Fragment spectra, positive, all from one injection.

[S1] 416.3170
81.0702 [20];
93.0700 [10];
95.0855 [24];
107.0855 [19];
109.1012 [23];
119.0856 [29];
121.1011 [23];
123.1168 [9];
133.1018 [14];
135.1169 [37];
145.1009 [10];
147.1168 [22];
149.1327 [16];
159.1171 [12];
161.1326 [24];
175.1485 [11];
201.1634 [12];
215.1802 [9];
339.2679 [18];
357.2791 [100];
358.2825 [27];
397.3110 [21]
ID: The ion is C26H42NO3+. Likely class: Steroids and steroid derivatives. Confidence 0.96. Observed at 4.7 min.
Peaks: 81.0702 C6H9+; 93.0700 C7H9+; 95.0855 C7H11+; 107.0855 C8H11+; 109.1012 C8H13+; 119.0856 C9H11+; 121.1011 C9H13+; 123.1168 C9H15+; 133.1018 C10H13+; 135.1169 C10H15+; 145.1009 C11H13+; 147.1168 C11H15+; 149.1327 C11H17+; 159.1171 C12H15+; 161.1326 C12H17+; 175.1485 C13H19+; 201.1634 C15H21+; 215.1802 C16H23+; 339.2679 C24H35O+ loss of C2H7NO2; 357.2791 C24H37O2+ loss of C2H5NO

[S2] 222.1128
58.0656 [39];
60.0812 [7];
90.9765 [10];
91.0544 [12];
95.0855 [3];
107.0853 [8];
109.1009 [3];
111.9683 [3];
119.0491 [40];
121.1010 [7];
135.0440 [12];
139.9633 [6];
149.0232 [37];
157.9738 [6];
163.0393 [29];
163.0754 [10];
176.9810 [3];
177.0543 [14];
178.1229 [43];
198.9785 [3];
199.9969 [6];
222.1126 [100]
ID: The ion is C12H16NO3+. Confidence 1.00. Observed at 4.7 min.
Candidates for C12H16NO3 [M]+, with the chance of each: C[N+](C)(C)CC(=O)c1ccc(C(=O)O)cc1 (in silico): 9%; C[N+](C)(C)C(C(=O)O)C(=O)c1ccccc1 (in silico): 7%; something else: 84%
Peaks: 58.0656 C3H8N+ loss of C9H8O3; 60.0812 C3H10N+ loss of C9H6O3; 91.0544 C7H7+ loss of C5H9NO3; 95.0855 C7H11+ loss of C5H5NO3; 107.0853 C8H11+ loss of C4H5NO3; 109.1009 C8H13+ loss of C4H3NO3; 119.0491 C8H7O+ loss of C4H9NO2; 121.1010 C9H13+ loss of C3H3NO3; 135.0440 C8H7O2+ loss of C4H9NO; 149.0232 C8H5O3+ loss of C4H11N; 163.0393 C9H7O3+ loss of C3H9N; 163.0754 C10H11O2+ loss of C2H5NO; 177.0543 C10H9O3+ loss of C2H7N; 178.1229 C11H16NO+ loss of CO2; 222.1126 C12H16NO3+ precursor

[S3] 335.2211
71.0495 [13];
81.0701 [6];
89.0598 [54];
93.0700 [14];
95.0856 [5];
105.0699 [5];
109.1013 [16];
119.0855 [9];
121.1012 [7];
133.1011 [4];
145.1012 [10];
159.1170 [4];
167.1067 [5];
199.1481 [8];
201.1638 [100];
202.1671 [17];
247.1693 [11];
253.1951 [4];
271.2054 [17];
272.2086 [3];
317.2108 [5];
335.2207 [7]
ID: C20H31O4+; most likely C20H30O4 as [M+H]+. No structure assigned. Confidence 0.96. Observed at 4.7 min.
Candidates for C20H30O4 [M+H]+, with the chance of each: CC(C)C1(O)C=C2C(=O)CC3C(C)(C(=O)O)CCCC3(C)C2CC1: 8%; CC1(C(=O)O)CCCC2(C)C3CC4OC(C)(C)C4(O)C=C3CCC12: 4%; something else: 88%
Peaks: 71.0495 C4H7O+; 81.0701 C6H9+; 93.0700 C7H9+; 95.0856 C7H11+; 105.0699 C8H9+; 109.1013 C8H13+; 119.0855 C9H11+; 121.1012 C9H13+; 145.1012 C11H13+ loss of C9H18O4; 159.1170 C12H15+ loss of C8H16O4; 167.1067 C10H15O2+ loss of C10H16O2; 199.1481 C15H19+ loss of C5H12O4; 201.1638 C15H21+ loss of C5H10O4; 247.1693 C16H23O2+ loss of C4H8O2; 271.2054 C19H27O+ loss of CH2O2 + H2O; 317.2108 C20H29O3+ loss of H2O; 335.2207 C20H31O4+ precursor

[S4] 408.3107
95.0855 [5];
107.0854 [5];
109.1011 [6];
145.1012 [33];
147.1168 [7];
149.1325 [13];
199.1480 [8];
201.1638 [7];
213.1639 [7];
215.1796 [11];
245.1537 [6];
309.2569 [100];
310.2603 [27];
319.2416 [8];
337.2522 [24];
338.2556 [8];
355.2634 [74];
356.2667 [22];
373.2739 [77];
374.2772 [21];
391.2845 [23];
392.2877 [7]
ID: Level 3: C24H38O4 | [M+NH4]+ | 12-Ketolithocholic acid or isomer | CC(CCC(=O)O)C1CCC2C3CCC4CC(O)CCC4(C)C3CC(=O)C12C. Observed at 4.7 min.
Peaks: 95.0855 C7H11+; 107.0854 C8H11+; 109.1011 C8H13+; 145.1012 C11H13+; 147.1168 C11H15+; 149.1325 C11H17+; 199.1480 C15H19+; 201.1638 C15H21+; 213.1639 C16H21+ loss of C8H21NO4; 215.1796 C16H23+ loss of C8H19NO4; 309.2569 C23H33+ loss of CH9NO4; 337.2522 C24H33O+ loss of H9NO3; 355.2634 C24H35O2+ loss of 2 H2O + NH3; 373.2739 C24H37O3+ loss of H2O + NH3; 391.2845 C24H39O4+ loss of NH3

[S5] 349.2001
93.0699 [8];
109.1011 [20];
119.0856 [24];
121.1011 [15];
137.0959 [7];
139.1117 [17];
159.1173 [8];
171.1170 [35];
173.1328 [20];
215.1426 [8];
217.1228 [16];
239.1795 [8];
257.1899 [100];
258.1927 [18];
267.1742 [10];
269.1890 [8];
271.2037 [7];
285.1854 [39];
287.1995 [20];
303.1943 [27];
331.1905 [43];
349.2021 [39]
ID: The ion is C20H29O5+. Confidence 0.99. Observed at 4.8 min.
Peaks: 93.0699 C7H9+; 109.1011 C8H13+; 119.0856 C9H11+; 121.1011 C9H13+; 137.0959 C9H13O+; 139.1117 C9H15O+; 159.1173 C12H15+ loss of C8H14O5; 171.1170 C13H15+ loss of C7H14O5; 173.1328 C13H17+ loss of C7H12O5; 215.1426 C15H19O+ loss of C5H10O4; 217.1228 C14H17O2+ loss of C6H12O3; 239.1795 C18H23+ loss of C2H6O5; 257.1899 C18H25O+ loss of C2H4O4; 267.1742 C19H23O+ loss of CH6O4; 269.1890 C19H25O+ loss of CH4O4; 271.2037 C19H27O+ loss of CH2O4; 285.1854 C19H25O2+ loss of CH2O2 + H2O; 287.1995 C19H27O2+ loss of CH2O3; 303.1943 C19H27O3+ loss of CH2O2; 331.1905 C20H27O4+ loss of H2O; 349.2021 C20H29O5+ precursor

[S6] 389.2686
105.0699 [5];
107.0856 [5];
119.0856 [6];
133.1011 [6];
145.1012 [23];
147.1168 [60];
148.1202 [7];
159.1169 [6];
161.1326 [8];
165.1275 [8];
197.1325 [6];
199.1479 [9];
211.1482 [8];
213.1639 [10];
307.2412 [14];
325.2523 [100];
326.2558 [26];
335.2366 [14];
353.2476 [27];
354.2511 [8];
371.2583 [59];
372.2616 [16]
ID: The ion is C24H37O4+. Likely class: Steroids and steroid derivatives. Confidence 1.00. Observed at 4.8 min.
Peaks: 105.0699 C8H9+; 107.0856 C8H11+; 119.0856 C9H11+; 133.1011 C10H13+; 145.1012 C11H13+; 147.1168 C11H15+; 159.1169 C12H15+; 161.1326 C12H17+; 165.1275 C11H17O+; 197.1325 C15H17+ loss of C9H20O4; 199.1479 C15H19+ loss of C9H18O4; 211.1482 C16H19+ loss of C8H18O4; 213.1639 C16H21+ loss of C8H16O4; 307.2412 C23H31+ loss of CH6O4; 325.2523 C23H33O+ loss of CH2O2 + H2O; 335.2366 C24H31O+ loss of 3 H2O; 353.2476 C24H33O2+ loss of 2 H2O; 371.2583 C24H35O3+ loss of H2O

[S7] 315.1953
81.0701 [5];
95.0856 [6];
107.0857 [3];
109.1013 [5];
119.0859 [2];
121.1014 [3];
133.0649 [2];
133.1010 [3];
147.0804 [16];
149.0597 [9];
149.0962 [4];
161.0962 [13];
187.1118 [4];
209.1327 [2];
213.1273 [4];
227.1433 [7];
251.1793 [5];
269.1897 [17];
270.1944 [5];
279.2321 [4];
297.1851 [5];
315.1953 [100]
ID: The ion is C20H27O3+. Confidence 1.00. Observed at 4.8 min.
Peaks: 81.0701 C6H9+; 95.0856 C7H11+; 107.0857 C8H11+; 109.1013 C8H13+; 119.0859 C9H11+ loss of C11H16O3; 121.1014 C9H13+ loss of C11H14O3; 133.0649 C9H9O+ loss of C11H18O2; 133.1010 C10H13+ loss of C10H14O3; 147.0804 C10H11O+ loss of C10H16O2; 149.0597 C9H9O2+ loss of C11H18O; 149.0962 C10H13O+ loss of C10H14O2; 161.0962 C11H13O+ loss of C9H14O2; 187.1118 C13H15O+ loss of C7H12O2; 209.1327 C16H17+ loss of C4H10O3; 213.1273 C15H17O+ loss of C5H10O2; 227.1433 C16H19O+ loss of C4H8O2; 251.1793 C19H23+ loss of CH2O2 + H2O; 269.1897 C19H25O+ loss of CH2O2; 297.1851 C20H25O2+ loss of H2O; 315.1953 C20H27O3+ precursor

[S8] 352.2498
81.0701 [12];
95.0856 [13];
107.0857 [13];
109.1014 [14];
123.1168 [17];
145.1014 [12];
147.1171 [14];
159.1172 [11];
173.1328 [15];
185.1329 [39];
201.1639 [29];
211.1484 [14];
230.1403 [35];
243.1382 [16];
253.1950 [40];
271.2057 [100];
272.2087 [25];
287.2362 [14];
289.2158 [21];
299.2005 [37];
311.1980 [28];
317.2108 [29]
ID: The ion is C20H34NO4+. Confidence 1.00. Observed at 4.8 min.
Peaks: 81.0701 C6H9+; 95.0856 C7H11+; 107.0857 C8H11+; 109.1014 C8H13+; 123.1168 C9H15+; 145.1014 C11H13+; 147.1171 C11H15+; 159.1172 C12H15+ loss of C8H19NO4; 173.1328 C13H17+ loss of C7H17NO4; 185.1329 C14H17+ loss of C6H17NO4; 201.1639 C15H21+ loss of C5H13NO4; 230.1403 C11H20NO4+ loss of C9H14; 253.1950 C19H25+ loss of CH9NO4; 271.2057 C19H27O+ loss of CH7NO3; 289.2158 C19H29O2+ loss of CH5NO2; 299.2005 C20H27O2+ loss of 2 H2O + NH3; 317.2108 C20H29O3+ loss of H2O + NH3

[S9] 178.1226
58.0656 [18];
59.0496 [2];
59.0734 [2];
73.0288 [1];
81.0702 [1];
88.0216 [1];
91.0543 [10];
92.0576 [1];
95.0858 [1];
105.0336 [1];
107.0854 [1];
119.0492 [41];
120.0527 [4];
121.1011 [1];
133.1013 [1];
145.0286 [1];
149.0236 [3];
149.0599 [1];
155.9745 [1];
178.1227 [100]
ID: The ion is C11H16NO+. Confidence 1.00. Observed at 4.9 min.
Candidates for C11H16NO [M]+, with the chance of each: (3-formylphenyl)methyl-trimethylazanium, C[N+](C)(C)Cc1cccc(C=O)c1: 31%; (2-formylphenyl)methyl-trimethylazanium, C[N+](C)(C)Cc1ccccc1C=O: 27%; trimethyl(phenacyl)azanium, C[N+](C)(C)CC(=O)c1ccccc1: 16%; (4-formylphenyl)methyl-trimethylazanium, C[N+](C)(C)Cc1ccc(C=O)cc1: 4%; something else: 22%
Peaks: 58.0656 C3H8N+ loss of C8H8O; 59.0496 C3H7O+ loss of C8H9N; 91.0543 C7H7+ loss of C4H9NO; 119.0492 C8H7O+ loss of C3H9N; 178.1227 C11H16NO+ precursor

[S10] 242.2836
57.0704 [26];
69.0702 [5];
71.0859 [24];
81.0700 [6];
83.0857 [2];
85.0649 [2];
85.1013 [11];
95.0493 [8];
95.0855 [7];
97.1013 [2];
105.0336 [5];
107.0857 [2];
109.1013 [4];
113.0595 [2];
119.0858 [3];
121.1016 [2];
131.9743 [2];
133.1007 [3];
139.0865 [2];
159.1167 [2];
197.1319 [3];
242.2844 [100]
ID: The ion is C16H36N+. Confidence 1.00. Observed at 4.9 min.
Peaks: 57.0704 C4H9+ loss of C12H27N; 69.0702 C5H9+ loss of C11H27N; 71.0859 C5H11+ loss of C11H25N; 83.0857 C6H11+ loss of C10H25N; 85.1013 C6H13+ loss of C10H23N; 97.1013 C7H13+ loss of C9H23N; 242.2844 C16H36N+ precursor

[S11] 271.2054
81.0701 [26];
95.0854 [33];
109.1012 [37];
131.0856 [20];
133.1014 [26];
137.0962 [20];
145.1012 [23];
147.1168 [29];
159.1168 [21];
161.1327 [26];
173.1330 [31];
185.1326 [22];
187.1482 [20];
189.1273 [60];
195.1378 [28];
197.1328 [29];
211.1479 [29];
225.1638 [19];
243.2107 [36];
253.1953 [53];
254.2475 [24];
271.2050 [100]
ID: The ion is C19H27O+. Confidence 1.00. Observed at 4.9 min.
Peaks: 81.0701 C6H9+ loss of C13H18O; 95.0854 C7H11+ loss of C12H16O; 109.1012 C8H13+ loss of C11H14O; 131.0856 C10H11+ loss of C9H16O; 133.1014 C10H13+ loss of C9H14O; 137.0962 C9H13O+ loss of C10H14; 145.1012 C11H13+ loss of C8H14O; 147.1168 C11H15+ loss of C8H12O; 159.1168 C12H15+ loss of C7H12O; 161.1327 C12H17+ loss of C7H10O; 173.1330 C13H17+ loss of C6H10O; 185.1326 C14H17+ loss of C5H10O; 187.1482 C14H19+ loss of C5H8O; 189.1273 C13H17O+ loss of C6H10; 197.1328 C15H17+ loss of C4H10O; 211.1479 C16H19+ loss of C3H8O; 225.1638 C17H21+ loss of C2H6O; 243.2107 C18H27+ loss of CO; 253.1953 C19H25+ loss of H2O; 271.2050 C19H27O+ precursor

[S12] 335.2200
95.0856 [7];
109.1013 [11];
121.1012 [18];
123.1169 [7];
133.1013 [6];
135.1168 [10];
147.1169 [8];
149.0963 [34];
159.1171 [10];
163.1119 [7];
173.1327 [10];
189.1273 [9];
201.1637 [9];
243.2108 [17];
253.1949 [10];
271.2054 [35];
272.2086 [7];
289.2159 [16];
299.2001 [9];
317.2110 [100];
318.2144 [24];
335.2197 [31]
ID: C20H31O4+; most likely C20H30O4 as [M+H]+. No structure assigned. Confidence 0.92. Observed at 4.9 min.
Candidates for C20H30O4 [M+H]+, with the chance of each: C=CC1(C)CC(O)C2(CCC3C(C)(C(=O)O)CCCC3(C)C2=O)C1: 32%; CC(C)C1(O)C=C2C(=O)CC3C(C)(C(=O)O)CCCC3(C)C2CC1: 12%; 9,13-Epidioxy-8(14)-abieten-18-oic acid, CC(C)C12C=C3CCC4C(C)(C(=O)O)CCCC4(C)C3(CC1)OO2: 9%; 8alpha-8-Hydroxy-12-oxo-13-abieten-18-oic acid, CC(C)C1=CC2(O)CCC3C(C)(C(=O)O)CCCC3(C)C2CC1=O: 7%; CC1(C(=O)O)CCCC2(C)C3CC4OC(C)(C)C4(O)C=C3CCC12: 5%; something else: 35%
Peaks: 95.0856 C7H11+; 109.1013 C8H13+; 121.1012 C9H13+; 123.1169 C9H15+; 133.1013 C10H13+; 135.1168 C10H15+; 147.1169 C11H15+ loss of C9H16O4; 149.0963 C10H13O+ loss of C10H18O3; 159.1171 C12H15+ loss of C8H16O4; 163.1119 C11H15O+ loss of C9H16O3; 173.1327 C13H17+ loss of C7H14O4; 189.1273 C13H17O+ loss of C7H14O3; 201.1637 C15H21+ loss of C5H10O4; 243.2108 C18H27+ loss of C2H4O4; 253.1949 C19H25+ loss of CH6O4; 271.2054 C19H27O+ loss of CH2O2 + H2O; 289.2159 C19H29O2+ loss of CH2O2; 299.2001 C20H27O2+ loss of 2 H2O; 317.2110 C20H29O3+ loss of H2O; 335.2197 C20H31O4+ precursor

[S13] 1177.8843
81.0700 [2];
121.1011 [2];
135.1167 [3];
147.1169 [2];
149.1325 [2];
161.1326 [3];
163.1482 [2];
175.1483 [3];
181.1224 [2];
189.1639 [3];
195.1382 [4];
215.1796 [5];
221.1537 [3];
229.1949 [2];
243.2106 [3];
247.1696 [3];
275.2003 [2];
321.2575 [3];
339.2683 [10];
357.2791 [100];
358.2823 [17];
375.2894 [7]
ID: Not annotated. Observed at 5.0 min.

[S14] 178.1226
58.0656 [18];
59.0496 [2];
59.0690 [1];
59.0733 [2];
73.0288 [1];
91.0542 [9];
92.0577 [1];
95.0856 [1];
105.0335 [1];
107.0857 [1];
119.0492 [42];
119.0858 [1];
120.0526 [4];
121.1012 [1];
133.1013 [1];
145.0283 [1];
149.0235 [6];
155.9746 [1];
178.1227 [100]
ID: The ion is C11H16NO+. Confidence 1.00. Observed at 5.1 min.
Candidates for C11H16NO [M]+, with the chance of each: (3-formylphenyl)methyl-trimethylazanium, C[N+](C)(C)Cc1cccc(C=O)c1: 31%; (2-formylphenyl)methyl-trimethylazanium, C[N+](C)(C)Cc1ccccc1C=O: 27%; trimethyl(phenacyl)azanium, C[N+](C)(C)CC(=O)c1ccccc1: 16%; (4-formylphenyl)methyl-trimethylazanium, C[N+](C)(C)Cc1ccc(C=O)cc1: 4%; something else: 22%
Peaks: 58.0656 C3H8N+ loss of C8H8O; 59.0496 C3H7O+ loss of C8H9N; 91.0542 C7H7+ loss of C4H9NO; 119.0492 C8H7O+ loss of C3H9N; 178.1227 C11H16NO+ precursor

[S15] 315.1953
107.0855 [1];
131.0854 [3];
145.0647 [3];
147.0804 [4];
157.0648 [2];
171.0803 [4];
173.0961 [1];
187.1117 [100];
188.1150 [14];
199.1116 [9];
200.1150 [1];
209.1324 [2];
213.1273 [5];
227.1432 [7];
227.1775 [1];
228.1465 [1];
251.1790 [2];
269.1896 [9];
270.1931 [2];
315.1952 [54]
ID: [M+H]+, C20H26O3, CC(C)c1ccc2c(c1)C(=O)CC1C(C)(C(=O)O)CCCC21C, 1,4a-dimethyl-9-oxo-7-propan-2-yl-3,4,10,10a-tetrahydro-2H-phenanthrene-1-carboxylic acid [level 2]. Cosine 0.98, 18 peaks. Observed at 5.1 min.
Peaks: 107.0855 C8H11+; 131.0854 C10H11+ loss of C10H16O3; 145.0647 C10H9O+ loss of C10H18O2; 147.0804 C10H11O+ loss of C10H16O2; 157.0648 C11H9O+ loss of C9H18O2; 171.0803 C12H11O+ loss of C8H16O2; 173.0961 C12H13O+ loss of C8H14O2; 187.1117 C13H15O+ loss of C7H12O2; 199.1116 C14H15O+ loss of C6H12O2; 209.1324 C16H17+ loss of C4H10O3; 213.1273 C15H17O+ loss of C5H10O2; 227.1432 C16H19O+ loss of C4H8O2; 251.1790 C19H23+ loss of CH2O2 + H2O; 269.1896 C19H25O+ loss of CH2O2; 315.1952 C20H27O3+ precursor

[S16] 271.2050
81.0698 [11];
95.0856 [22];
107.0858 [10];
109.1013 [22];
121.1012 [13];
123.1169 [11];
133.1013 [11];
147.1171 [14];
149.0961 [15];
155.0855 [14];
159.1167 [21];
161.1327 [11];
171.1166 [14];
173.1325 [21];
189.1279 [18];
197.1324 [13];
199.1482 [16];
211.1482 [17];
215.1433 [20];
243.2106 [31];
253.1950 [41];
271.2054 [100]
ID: The ion is C19H27O+. Confidence 1.00. Observed at 5.1 min.
Peaks: 81.0698 C6H9+ loss of C13H18O; 95.0856 C7H11+ loss of C12H16O; 107.0858 C8H11+ loss of C11H16O; 109.1013 C8H13+ loss of C11H14O; 121.1012 C9H13+ loss of C10H14O; 123.1169 C9H15+ loss of C10H12O; 133.1013 C10H13+ loss of C9H14O; 147.1171 C11H15+ loss of C8H12O; 149.0961 C10H13O+ loss of C9H14; 155.0855 C12H11+ loss of C7H16O; 159.1167 C12H15+ loss of C7H12O; 161.1327 C12H17+ loss of C7H10O; 171.1166 C13H15+ loss of C6H12O; 173.1325 C13H17+ loss of C6H10O; 189.1279 C13H17O+ loss of C6H10; 197.1324 C15H17+ loss of C4H10O; 199.1482 C15H19+ loss of C4H8O; 211.1482 C16H19+ loss of C3H8O; 215.1433 C15H19O+ loss of C4H8; 243.2106 C18H27+ loss of CO; 253.1950 C19H25+ loss of H2O; 271.2054 C19H27O+ precursor

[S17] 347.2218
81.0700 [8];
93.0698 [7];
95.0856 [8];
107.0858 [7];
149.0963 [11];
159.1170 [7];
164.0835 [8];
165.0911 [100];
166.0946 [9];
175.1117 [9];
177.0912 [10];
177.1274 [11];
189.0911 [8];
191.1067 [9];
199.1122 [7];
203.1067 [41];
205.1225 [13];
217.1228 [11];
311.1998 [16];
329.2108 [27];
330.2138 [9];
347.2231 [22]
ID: C21H31O4+; most likely C21H30O4 as [M+H]+. No structure assigned. Confidence 0.96. Observed at 5.1 min.
Candidates for C21H30O4 [M+H]+, with the chance of each: Cc1c(C)c2c(c(C)c1O)C=CC(C)(CCCC(C)CCC(=O)O)O2 (in silico): 13%; something else: 87%
Peaks: 81.0700 C6H9+; 93.0698 C7H9+; 95.0856 C7H11+; 107.0858 C8H11+; 149.0963 C10H13O+ loss of C11H18O3; 159.1170 C12H15+ loss of C9H16O4; 165.0911 C10H13O2+ loss of C11H18O2; 175.1117 C12H15O+ loss of C9H16O3; 177.0912 C11H13O2+ loss of C10H18O2; 177.1274 C12H17O+ loss of C9H14O3; 189.0911 C12H13O2+ loss of C9H18O2; 191.1067 C12H15O2+ loss of C9H16O2; 199.1122 C14H15O+ loss of C7H16O3; 203.1067 C13H15O2+ loss of C8H16O2; 205.1225 C13H17O2+ loss of C8H14O2; 217.1228 C14H17O2+ loss of C7H14O2; 311.1998 C21H27O2+ loss of 2 H2O; 329.2108 C21H29O3+ loss of H2O; 347.2231 C21H31O4+ precursor

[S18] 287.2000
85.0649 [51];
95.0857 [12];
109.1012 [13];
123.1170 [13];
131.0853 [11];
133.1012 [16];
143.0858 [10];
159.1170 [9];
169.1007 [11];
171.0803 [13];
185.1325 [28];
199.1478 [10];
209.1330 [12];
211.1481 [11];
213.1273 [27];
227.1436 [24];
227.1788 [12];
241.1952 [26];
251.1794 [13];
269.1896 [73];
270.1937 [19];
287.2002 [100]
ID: C19H27O2+; most likely C19H26O2 as [M+H]+. No structure assigned. Confidence 0.86. Observed at 5.1 min.
Peaks: 85.0649 C5H9O+; 95.0857 C7H11+ loss of C12H16O2; 109.1012 C8H13+ loss of C11H14O2; 123.1170 C9H15+ loss of C10H12O2; 131.0853 C10H11+ loss of C9H16O2; 133.1012 C10H13+ loss of C9H14O2; 143.0858 C11H11+ loss of C8H16O2; 159.1170 C12H15+ loss of C7H12O2; 169.1007 C13H13+ loss of C6H14O2; 171.0803 C12H11O+ loss of C7H16O; 185.1325 C14H17+ loss of C5H10O2; 199.1478 C15H19+ loss of C4H8O2; 209.1330 C16H17+ loss of C3H10O2; 211.1481 C16H19+ loss of C3H8O2; 213.1273 C15H17O+ loss of C4H10O; 227.1436 C16H19O+ loss of C3H8O; 227.1788 C17H23+ loss of C2H4O2; 241.1952 C18H25+ loss of CH2O2; 251.1794 C19H23+ loss of 2 H2O; 269.1896 C19H25O+ loss of H2O; 287.2002 C19H27O2+ precursor

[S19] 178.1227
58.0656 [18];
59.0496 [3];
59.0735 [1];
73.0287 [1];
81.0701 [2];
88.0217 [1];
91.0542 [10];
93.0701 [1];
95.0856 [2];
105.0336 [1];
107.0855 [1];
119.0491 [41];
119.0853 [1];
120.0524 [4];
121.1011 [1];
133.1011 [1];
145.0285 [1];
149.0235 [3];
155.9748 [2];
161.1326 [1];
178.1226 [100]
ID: The ion is C11H16NO+. Confidence 1.00. Observed at 5.2 min.
Candidates for C11H16NO [M]+, with the chance of each: (3-formylphenyl)methyl-trimethylazanium, C[N+](C)(C)Cc1cccc(C=O)c1: 31%; (2-formylphenyl)methyl-trimethylazanium, C[N+](C)(C)Cc1ccccc1C=O: 27%; trimethyl(phenacyl)azanium, C[N+](C)(C)CC(=O)c1ccccc1: 16%; (4-formylphenyl)methyl-trimethylazanium, C[N+](C)(C)Cc1ccc(C=O)cc1: 4%; something else: 22%
Peaks: 58.0656 C3H8N+ loss of C8H8O; 59.0496 C3H7O+ loss of C8H9N; 81.0701 C6H9+ loss of C5H7NO; 91.0542 C7H7+ loss of C4H9NO; 95.0856 C7H11+ loss of C4H5NO; 119.0491 C8H7O+ loss of C3H9N; 178.1226 C11H16NO+ precursor

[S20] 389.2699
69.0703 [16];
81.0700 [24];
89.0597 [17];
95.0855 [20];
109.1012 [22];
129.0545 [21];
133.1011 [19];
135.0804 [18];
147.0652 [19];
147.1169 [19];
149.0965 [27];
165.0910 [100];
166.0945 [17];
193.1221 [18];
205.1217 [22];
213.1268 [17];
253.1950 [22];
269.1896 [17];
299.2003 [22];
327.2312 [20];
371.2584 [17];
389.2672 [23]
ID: Ion formula probably C24H37O4+. Confidence 0.64. Observed at 5.3 min.
Peaks: 69.0703 C5H9+; 81.0700 C6H9+; 95.0855 C7H11+; 109.1012 C8H13+; 129.0545 C6H9O3+; 133.1011 C10H13+; 135.0804 C9H11O+; 147.0652 C6H11O4+; 147.1169 C11H15+; 149.0965 C10H13O+; 165.0910 C10H13O2+; 193.1221 C12H17O2+ loss of C12H20O2; 205.1217 C13H17O2+ loss of C11H20O2; 213.1268 C15H17O+ loss of C9H20O3; 253.1950 C19H25+ loss of C5H12O4; 269.1896 C19H25O+ loss of C5H12O3; 299.2003 C20H27O2+ loss of C4H10O2; 327.2312 C22H31O2+ loss of C2H6O2; 371.2584 C24H35O3+ loss of H2O; 389.2672 C24H37O4+ precursor

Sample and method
Source: Rattus norvegicus
MS platform: Q Exactive
Material: feces
Data set: ONR RatStudy
